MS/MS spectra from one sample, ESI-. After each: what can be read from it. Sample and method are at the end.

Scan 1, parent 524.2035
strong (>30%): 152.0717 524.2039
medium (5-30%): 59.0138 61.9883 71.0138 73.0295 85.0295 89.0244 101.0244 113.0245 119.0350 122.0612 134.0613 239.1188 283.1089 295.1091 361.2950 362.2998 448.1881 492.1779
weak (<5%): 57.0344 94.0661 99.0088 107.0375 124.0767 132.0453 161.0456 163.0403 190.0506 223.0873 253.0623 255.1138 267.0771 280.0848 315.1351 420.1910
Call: Ion formula C27H30N3O8-; adduct and structure open. Energy setting: 27.5.
Annotated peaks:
  57.0344 = C3H5O-
  59.0138 = C2H3O2-
  71.0138 = C3H3O2-
  73.0295 = C3H5O2-
  85.0295 = C4H5O2-
  89.0244 = C3H5O3-
  94.0661 = C6H8N-
  99.0088 = C4H3O3-
  101.0244 = C4H5O3-
  113.0245 = C5H5O3-
  119.0350 = C4H7O4-
  122.0612 = C7H8NO-
  124.0767 = C7H10NO-
  132.0453 = C8H6NO-
  134.0613 = C8H8NO-
  152.0717 = C8H10NO2-
  161.0456 = C6H9O5-
  163.0403 = C9H7O3-
  190.0506 = C10H8NO3-
  239.1188 = C15H15N2O-
  253.0623 = C14H9N2O3-
  255.1138 = C15H15N2O2-
  283.1089 = C16H15N2O3-
  295.1091 = C17H15N2O3-
  315.1351 = C17H19N2O4-
  448.1881 = C25H26N3O5- (C2H4O3 lost)
  492.1779 = C26H26N3O7- (CH4O lost)
  524.2039 = C27H30N3O8- precursor

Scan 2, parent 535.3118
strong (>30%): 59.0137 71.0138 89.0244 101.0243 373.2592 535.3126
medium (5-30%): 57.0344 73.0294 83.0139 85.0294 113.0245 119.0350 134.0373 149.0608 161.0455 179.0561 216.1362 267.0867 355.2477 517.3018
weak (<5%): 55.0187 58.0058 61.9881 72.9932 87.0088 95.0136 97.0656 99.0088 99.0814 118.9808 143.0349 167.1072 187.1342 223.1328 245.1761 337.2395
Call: Ion C26H47O11-, likely [M-H]- of C26H48O11; structure open. Energy setting: 27.5.
Annotated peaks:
  57.0344 = C3H5O-
  59.0137 = C2H3O2-
  71.0138 = C3H3O2-
  73.0294 = C3H5O2-
  83.0139 = C4H3O2-
  85.0294 = C4H5O2-
  87.0088 = C3H3O3-
  89.0244 = C3H5O3-
  101.0243 = C4H5O3-
  113.0245 = C5H5O3-
  119.0350 = C4H7O4-
  143.0349 = C6H7O4-
  149.0608 = C9H9O2-
  161.0455 = C6H9O5-
  179.0561 = C6H11O6-
  535.3126 = C26H47O11- precursor

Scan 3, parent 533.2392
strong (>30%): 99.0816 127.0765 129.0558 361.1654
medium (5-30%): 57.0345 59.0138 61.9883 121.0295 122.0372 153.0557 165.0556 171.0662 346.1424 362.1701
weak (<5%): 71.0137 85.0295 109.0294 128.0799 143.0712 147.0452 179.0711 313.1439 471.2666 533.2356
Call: Ion formula C28H37O10-; adduct and structure open. Energy setting: 27.5.
Annotated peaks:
  57.0345 = C3H5O-
  59.0138 = C2H3O2-
  71.0137 = C3H3O2-
  99.0816 = C6H11O-
  121.0295 = C7H5O2-
  127.0765 = C7H11O2-
  129.0558 = C6H9O3-
  153.0557 = C8H9O3-
  165.0556 = C9H9O3-
  171.0662 = C8H11O4-
  533.2356 = C28H37O10- precursor

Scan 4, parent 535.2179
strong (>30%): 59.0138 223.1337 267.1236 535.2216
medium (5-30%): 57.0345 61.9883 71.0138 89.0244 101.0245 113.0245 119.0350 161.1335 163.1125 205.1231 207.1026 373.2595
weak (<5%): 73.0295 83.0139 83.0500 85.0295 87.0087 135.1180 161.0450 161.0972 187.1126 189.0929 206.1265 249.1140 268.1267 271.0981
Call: Ion C27H35O11-, likely [M-H]- of C27H36O11; structure open. Energy setting: 27.5.
Annotated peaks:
  57.0345 = C3H5O-
  59.0138 = C2H3O2-
  71.0138 = C3H3O2-
  85.0295 = C4H5O2-
  87.0087 = C3H3O3-
  89.0244 = C3H5O3-
  101.0245 = C4H5O3-
  113.0245 = C5H5O3-
  119.0350 = C4H7O4-
  161.0972 = C11H13O-
  161.1335 = C12H17-
  163.1125 = C11H15O-
  187.1126 = C13H15O-
  207.1026 = C12H15O3-
  223.1337 = C13H19O3-
  535.2216 = C27H35O11- precursor

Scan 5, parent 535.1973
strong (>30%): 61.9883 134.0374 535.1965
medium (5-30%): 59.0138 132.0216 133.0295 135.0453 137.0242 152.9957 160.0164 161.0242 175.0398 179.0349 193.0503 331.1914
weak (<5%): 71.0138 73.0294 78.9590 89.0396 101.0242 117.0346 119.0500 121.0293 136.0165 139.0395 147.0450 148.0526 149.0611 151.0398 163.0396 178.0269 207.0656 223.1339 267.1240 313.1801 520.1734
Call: Ion formula C30H31O9-; adduct and structure open. Energy setting: 27.5.
Annotated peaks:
  59.0138 = C2H3O2-
  73.0294 = C3H5O2-
  101.0242 = C4H5O3-
  117.0346 = C8H5O-
  133.0295 = C8H5O2-
  134.0374 = C8H6O2-•
  135.0453 = C8H7O2-
  137.0242 = C7H5O3-
  147.0450 = C9H7O2-
  149.0611 = C9H9O2-
  161.0242 = C9H5O3-
  175.0398 = C10H7O3-
  179.0349 = C9H7O4-
  193.0503 = C10H9O4-
  223.1339 = C13H19O3-
  267.1240 = C14H19O5-
  535.1965 = C30H31O9- precursor

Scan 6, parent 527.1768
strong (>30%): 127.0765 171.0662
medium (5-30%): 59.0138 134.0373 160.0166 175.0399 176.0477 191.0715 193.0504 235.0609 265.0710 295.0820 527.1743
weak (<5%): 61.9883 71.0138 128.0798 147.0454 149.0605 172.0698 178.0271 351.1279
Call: Ion C24H31O13-, likely [M-H]- of C24H32O13; structure open. Energy setting: 27.5.
Annotated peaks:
  59.0138 = C2H3O2-
  127.0765 = C7H11O2-
  134.0373 = C8H6O2-•
  171.0662 = C8H11O4-
  175.0399 = C10H7O3-
  191.0715 = C11H11O3-
  193.0504 = C10H9O4-
  527.1743 = C24H31O13- precursor

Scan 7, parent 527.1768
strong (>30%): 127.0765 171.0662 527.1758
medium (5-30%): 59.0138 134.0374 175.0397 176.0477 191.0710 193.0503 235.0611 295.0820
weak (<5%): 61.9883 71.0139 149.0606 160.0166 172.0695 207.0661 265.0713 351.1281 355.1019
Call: Ion C24H31O13-, likely [M-H]- of C24H32O13; structure open. Energy setting: 27.5.
Annotated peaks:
  59.0138 = C2H3O2-
  127.0765 = C7H11O2-
  134.0374 = C8H6O2-•
  171.0662 = C8H11O4-
  175.0397 = C10H7O3-
  191.0710 = C11H11O3-
  235.0611 = C12H11O5-
  527.1758 = C24H31O13- precursor

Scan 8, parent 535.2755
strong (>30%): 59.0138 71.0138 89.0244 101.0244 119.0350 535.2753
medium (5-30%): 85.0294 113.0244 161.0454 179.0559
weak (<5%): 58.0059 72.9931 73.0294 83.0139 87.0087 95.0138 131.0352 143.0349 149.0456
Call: Ion formula C25H43O12-; adduct and structure open. Energy setting: 27.5.
Annotated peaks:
  59.0138 = C2H3O2-
  71.0138 = C3H3O2-
  72.9931 = C2HO3-
  85.0294 = C4H5O2-
  89.0244 = C3H5O3-
  95.0138 = C5H3O2-
  101.0244 = C4H5O3-
  113.0244 = C5H5O3-
  119.0350 = C4H7O4-
  143.0349 = C6H7O4-
  161.0454 = C6H9O5-
  179.0559 = C6H11O6-
  535.2753 = C25H43O12- precursor

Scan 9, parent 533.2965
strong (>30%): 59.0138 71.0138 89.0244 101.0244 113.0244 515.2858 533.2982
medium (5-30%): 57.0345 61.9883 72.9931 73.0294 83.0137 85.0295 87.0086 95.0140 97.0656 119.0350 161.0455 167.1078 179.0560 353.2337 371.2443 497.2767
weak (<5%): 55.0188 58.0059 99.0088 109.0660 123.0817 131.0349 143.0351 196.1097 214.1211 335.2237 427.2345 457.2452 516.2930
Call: Ion formula C26H45O11-; adduct and structure open. Energy setting: 27.5.
Annotated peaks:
  57.0345 = C3H5O-
  59.0138 = C2H3O2-
  71.0138 = C3H3O2-
  72.9931 = C2HO3-
  73.0294 = C3H5O2-
  83.0137 = C4H3O2-
  85.0295 = C4H5O2-
  87.0086 = C3H3O3-
  89.0244 = C3H5O3-
  95.0140 = C5H3O2-
  97.0656 = C6H9O-
  101.0244 = C4H5O3-
  113.0244 = C5H5O3-
  119.0350 = C4H7O4-
  123.0817 = C8H11O-
  143.0351 = C6H7O4-
  161.0455 = C6H9O5-
  167.1078 = C10H15O2-
  179.0560 = C6H11O6-
  335.2237 = C20H31O4-
  353.2337 = C20H33O5-
  371.2443 = C20H35O6-
  427.2345 = C22H35O8-
  497.2767 = C26H41O9- (2 H2O lost)
  533.2982 = C26H45O11- precursor

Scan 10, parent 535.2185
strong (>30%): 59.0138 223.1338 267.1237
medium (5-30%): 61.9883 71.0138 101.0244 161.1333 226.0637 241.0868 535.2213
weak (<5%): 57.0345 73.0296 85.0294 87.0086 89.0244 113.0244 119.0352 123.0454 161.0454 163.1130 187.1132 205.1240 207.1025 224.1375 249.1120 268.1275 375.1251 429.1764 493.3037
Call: Ion formula C27H35O11-; adduct and structure open. Energy setting: 27.5.
Annotated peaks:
  57.0345 = C3H5O-
  59.0138 = C2H3O2-
  71.0138 = C3H3O2-
  87.0086 = C3H3O3-
  89.0244 = C3H5O3-
  101.0244 = C4H5O3-
  161.1333 = C12H17-
  207.1025 = C12H15O3-
  223.1338 = C13H19O3-
  535.2213 = C27H35O11- precursor

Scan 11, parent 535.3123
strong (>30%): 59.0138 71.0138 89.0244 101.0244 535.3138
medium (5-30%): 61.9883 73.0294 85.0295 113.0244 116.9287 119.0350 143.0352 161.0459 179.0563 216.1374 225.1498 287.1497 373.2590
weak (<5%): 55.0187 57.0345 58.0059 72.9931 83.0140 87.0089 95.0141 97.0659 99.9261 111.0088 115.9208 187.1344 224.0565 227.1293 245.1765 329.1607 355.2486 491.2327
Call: Ion formula C26H47O11-; adduct and structure open. Energy setting: 27.5.
Annotated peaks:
  57.0345 = C3H5O-
  59.0138 = C2H3O2-
  71.0138 = C3H3O2-
  72.9931 = C2HO3-
  73.0294 = C3H5O2-
  83.0140 = C4H3O2-
  85.0295 = C4H5O2-
  89.0244 = C3H5O3-
  95.0141 = C5H3O2-
  101.0244 = C4H5O3-
  113.0244 = C5H5O3-
  119.0350 = C4H7O4-
  143.0352 = C6H7O4-
  161.0459 = C6H9O5-
  179.0563 = C6H11O6-
  225.1498 = C13H21O3-
  227.1293 = C12H19O4-
  535.3138 = C26H47O11- precursor

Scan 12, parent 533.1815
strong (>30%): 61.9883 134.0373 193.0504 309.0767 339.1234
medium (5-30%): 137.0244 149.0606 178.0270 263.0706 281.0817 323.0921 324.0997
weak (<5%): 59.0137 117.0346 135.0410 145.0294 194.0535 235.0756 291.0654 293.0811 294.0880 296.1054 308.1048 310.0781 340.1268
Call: Ion formula C30H29O9-; adduct and structure open. Energy setting: 27.5.
Annotated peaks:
  117.0346 = C8H5O-
  134.0373 = C8H6O2-•
  137.0244 = C7H5O3-
  149.0606 = C9H9O2-
  178.0270 = C9H6O4-•
  193.0504 = C10H9O4-

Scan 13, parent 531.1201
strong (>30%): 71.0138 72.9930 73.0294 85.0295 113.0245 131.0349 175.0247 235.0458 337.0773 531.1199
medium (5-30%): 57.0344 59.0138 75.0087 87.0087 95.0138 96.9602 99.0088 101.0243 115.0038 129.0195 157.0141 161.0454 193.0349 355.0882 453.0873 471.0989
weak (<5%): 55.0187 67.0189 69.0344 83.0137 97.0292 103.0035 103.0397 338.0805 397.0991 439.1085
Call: Ion formula C18H27O18-; adduct and structure open. Energy setting: 27.5.
Annotated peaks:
  57.0344 = C3H5O-
  59.0138 = C2H3O2-
  71.0138 = C3H3O2-
  72.9930 = C2HO3-
  73.0294 = C3H5O2-
  75.0087 = C2H3O3-
  83.0137 = C4H3O2-
  85.0295 = C4H5O2-
  87.0087 = C3H3O3-
  95.0138 = C5H3O2-
  97.0292 = C5H5O2-
  99.0088 = C4H3O3-
  101.0243 = C4H5O3-
  113.0245 = C5H5O3-
  115.0038 = C4H3O4-
  129.0195 = C5H5O4-
  131.0349 = C5H7O4-
  157.0141 = C6H5O5-
  161.0454 = C6H9O5-
  175.0247 = C6H7O6-
  235.0458 = C8H11O8-
  355.0882 = C12H19O12-
  397.0991 = C14H21O13-
  531.1199 = C18H27O18- precursor

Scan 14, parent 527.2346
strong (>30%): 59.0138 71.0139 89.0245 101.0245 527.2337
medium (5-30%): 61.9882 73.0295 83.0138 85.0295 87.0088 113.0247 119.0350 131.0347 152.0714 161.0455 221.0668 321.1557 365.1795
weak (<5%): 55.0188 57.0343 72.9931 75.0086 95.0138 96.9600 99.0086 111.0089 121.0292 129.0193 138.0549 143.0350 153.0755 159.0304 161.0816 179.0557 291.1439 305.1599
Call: Ion formula C22H39O14-; adduct and structure open. Energy setting: 27.5.
Annotated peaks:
  55.0188 = C3H3O-
  57.0343 = C3H5O-
  59.0138 = C2H3O2-
  71.0139 = C3H3O2-
  72.9931 = C2HO3-
  73.0295 = C3H5O2-
  75.0086 = C2H3O3-
  83.0138 = C4H3O2-
  85.0295 = C4H5O2-
  87.0088 = C3H3O3-
  89.0245 = C3H5O3-
  95.0138 = C5H3O2-
  99.0086 = C4H3O3-
  101.0245 = C4H5O3-
  111.0089 = C5H3O3-
  113.0247 = C5H5O3-
  119.0350 = C4H7O4-
  121.0292 = C7H5O2-
  129.0193 = C5H5O4-
  131.0347 = C5H7O4-
  143.0350 = C6H7O4-
  159.0304 = C6H7O5-
  161.0455 = C6H9O5-
  161.0816 = C7H13O4-
  179.0557 = C6H11O6-
  221.0668 = C8H13O7-
  321.1557 = C14H25O8-
  527.2337 = C22H39O14- precursor

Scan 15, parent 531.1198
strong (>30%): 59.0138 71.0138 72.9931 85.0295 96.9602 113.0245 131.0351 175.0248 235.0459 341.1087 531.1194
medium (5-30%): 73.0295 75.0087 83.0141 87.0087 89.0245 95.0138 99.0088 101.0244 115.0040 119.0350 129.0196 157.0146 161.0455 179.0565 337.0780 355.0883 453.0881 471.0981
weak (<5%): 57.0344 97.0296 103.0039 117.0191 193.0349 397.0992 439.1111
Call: Ion formula C18H27O18-; adduct and structure open. Energy setting: 27.5.
Annotated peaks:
  57.0344 = C3H5O-
  59.0138 = C2H3O2-
  71.0138 = C3H3O2-
  72.9931 = C2HO3-
  73.0295 = C3H5O2-
  75.0087 = C2H3O3-
  83.0141 = C4H3O2-
  85.0295 = C4H5O2-
  87.0087 = C3H3O3-
  89.0245 = C3H5O3-
  95.0138 = C5H3O2-
  97.0296 = C5H5O2-
  99.0088 = C4H3O3-
  101.0244 = C4H5O3-
  113.0245 = C5H5O3-
  115.0040 = C4H3O4-
  119.0350 = C4H7O4-
  129.0196 = C5H5O4-
  131.0351 = C5H7O4-
  157.0146 = C6H5O5-
  161.0455 = C6H9O5-
  175.0248 = C6H7O6-
  179.0565 = C6H11O6-
  235.0459 = C8H11O8-
  337.0780 = C12H17O11-
  355.0883 = C12H19O12-
  531.1194 = C18H27O18- precursor

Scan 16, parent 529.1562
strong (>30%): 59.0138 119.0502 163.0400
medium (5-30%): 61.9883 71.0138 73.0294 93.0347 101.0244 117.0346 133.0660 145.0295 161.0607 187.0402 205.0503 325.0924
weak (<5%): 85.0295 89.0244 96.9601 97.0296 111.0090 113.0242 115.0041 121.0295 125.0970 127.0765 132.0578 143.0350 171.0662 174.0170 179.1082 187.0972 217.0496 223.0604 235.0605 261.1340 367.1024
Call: Ion formula C23H29O14-; adduct and structure open. Energy setting: 27.5.
Annotated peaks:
  59.0138 = C2H3O2-
  71.0138 = C3H3O2-
  73.0294 = C3H5O2-
  93.0347 = C6H5O-
  101.0244 = C4H5O3-
  111.0090 = C5H3O3-
  117.0346 = C8H5O-
  119.0502 = C8H7O-
  125.0970 = C8H13O-
  133.0660 = C9H9O-
  145.0295 = C9H5O2-
  161.0607 = C10H9O2-
  163.0400 = C9H7O3-
  171.0662 = C8H11O4-
  187.0402 = C11H7O3-

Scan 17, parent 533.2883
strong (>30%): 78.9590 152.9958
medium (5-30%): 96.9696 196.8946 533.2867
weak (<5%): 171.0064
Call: Ion C26H46O9P-, likely [M-H]- of C26H47O9P; structure open. Likely class: Glycerophospholipids. Energy setting: 27.5.
Annotated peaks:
  78.9590 = O3P-
  96.9696 = H2O4P-
  152.9958 = C3H6O5P-
  533.2867 = C26H46O9P- precursor

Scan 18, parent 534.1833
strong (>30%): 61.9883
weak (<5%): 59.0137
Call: Formula only (level 4): ion C22H32NO14-; adduct uncertain. Energy setting: 27.5.
Annotated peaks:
  59.0137 = C2H3O2-

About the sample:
Organism listed for the study: Bletilla striata
Mass spectrometer: Q Exactive
Data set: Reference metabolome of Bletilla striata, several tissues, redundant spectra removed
